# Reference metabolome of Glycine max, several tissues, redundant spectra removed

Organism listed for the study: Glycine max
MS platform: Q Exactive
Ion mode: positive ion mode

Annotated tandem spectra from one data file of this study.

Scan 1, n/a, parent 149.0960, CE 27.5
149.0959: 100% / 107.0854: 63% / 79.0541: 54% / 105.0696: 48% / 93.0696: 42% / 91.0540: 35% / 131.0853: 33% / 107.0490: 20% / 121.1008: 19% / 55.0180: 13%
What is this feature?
Ion formula C10H13O+; adduct and structure open.
Peaks:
  55.0180 = C3H3O+ loss of C7H10
  79.0541 = C6H7+ loss of C4H6O
  91.0540 = C7H7+ loss of C3H6O
  93.0696 = C7H9+ loss of C3H4O
  105.0696 = C8H9+ loss of C2H4O
  107.0490 = C7H7O+ loss of C3H6
  107.0854 = C8H11+ loss of C2H2O
  121.1008 = C9H13+ loss of CO
  131.0853 = C10H11+ loss of H2O
  149.0959 = C10H13O+ (precursor)
Possible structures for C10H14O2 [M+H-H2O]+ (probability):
  4-cyclohexa-1,5-dien-1-ylbutanoic acid, O=C(O)CCCC1=CCCC=C1, p=0.04
  other, p=0.96

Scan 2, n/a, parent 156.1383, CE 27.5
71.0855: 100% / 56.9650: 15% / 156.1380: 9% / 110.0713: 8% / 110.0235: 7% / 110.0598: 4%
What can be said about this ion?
Ion formula C9H18NO+; adduct and structure open.
Peaks:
  71.0855 = C5H11+ loss of C4H7NO
  156.1380 = C9H18NO+ (precursor)

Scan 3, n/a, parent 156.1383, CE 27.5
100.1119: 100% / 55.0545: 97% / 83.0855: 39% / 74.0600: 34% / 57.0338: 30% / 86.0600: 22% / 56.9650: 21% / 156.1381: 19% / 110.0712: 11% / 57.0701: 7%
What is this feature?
Ion formula C9H18NO+; adduct and structure open.
Peaks:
  55.0545 = C4H7+
  57.0338 = C3H5O+ loss of C6H13N
  57.0701 = C4H9+ loss of C5H9NO
  74.0600 = C3H8NO+ loss of C6H10
  83.0855 = C6H11+ loss of C3H7NO
  86.0600 = C4H8NO+ loss of C5H10
  100.1119 = C6H14N+ loss of C3H4O
  156.1381 = C9H18NO+ (precursor)

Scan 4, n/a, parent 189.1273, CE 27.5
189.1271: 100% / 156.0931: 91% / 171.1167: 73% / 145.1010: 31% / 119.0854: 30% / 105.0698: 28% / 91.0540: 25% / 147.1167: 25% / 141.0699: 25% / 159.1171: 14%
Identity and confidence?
Ion formula C13H17O+; adduct and structure open.
Peaks:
  91.0540 = C7H7+ loss of C6H10O
  105.0698 = C8H9+ loss of C5H8O
  119.0854 = C9H11+ loss of C4H6O
  141.0699 = C11H9+ loss of C2H8O
  145.1010 = C11H13+ loss of C2H4O
  147.1167 = C11H15+ loss of C2H2O
  156.0931 = C12H12+•
  159.1171 = C12H15+ loss of CH2O
  171.1167 = C13H15+ loss of H2O
  189.1271 = C13H17O+ (precursor)

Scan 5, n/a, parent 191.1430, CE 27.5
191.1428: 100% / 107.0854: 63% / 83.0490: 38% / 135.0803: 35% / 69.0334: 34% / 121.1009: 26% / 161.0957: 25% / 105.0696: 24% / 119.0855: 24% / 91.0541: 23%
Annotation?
Likely formula C13H18O ([M+H]+, ion C13H19O+).
Peaks:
  69.0334 = C4H5O+
  83.0490 = C5H7O+
  91.0541 = C7H7+
  105.0696 = C8H9+ loss of C5H10O
  107.0854 = C8H11+ loss of C5H8O
  119.0855 = C9H11+ loss of C4H8O
  121.1009 = C9H13+ loss of C4H6O
  135.0803 = C9H11O+ loss of C4H8
  161.0957 = C11H13O+ loss of C2H6
  191.1428 = C13H19O+ (precursor)
Possible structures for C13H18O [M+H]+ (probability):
  4-[(E)-but-2-enylidene]-3,5,5-trimethylcyclohex-2-en-1-one, CC=CC=C1C(C)=CC(=O)CC1(C)C, p=0.28
  Damascenone, CC=CC(=O)C1=C(C)C=CCC1(C)C, p=0.26
  1,5,9-trimethylbicyclo[4.3.1]deca-4,8-dien-3-one, CC1=CC(=O)CC2(C)CC1CC=C2C, p=0.04
  4,8,8a-trimethyl-1,4a,5,6-tetrahydronaphthalen-2-one, CC1=CC(=O)CC2(C)C(C)=CCCC12, p=0.04
  5,5,7-trimethyl-3,4,4a,6-tetrahydronaphthalen-2-one, CC1=CC2=CC(=O)CCC2C(C)(C)C1, p=0.03
  other, p=0.35
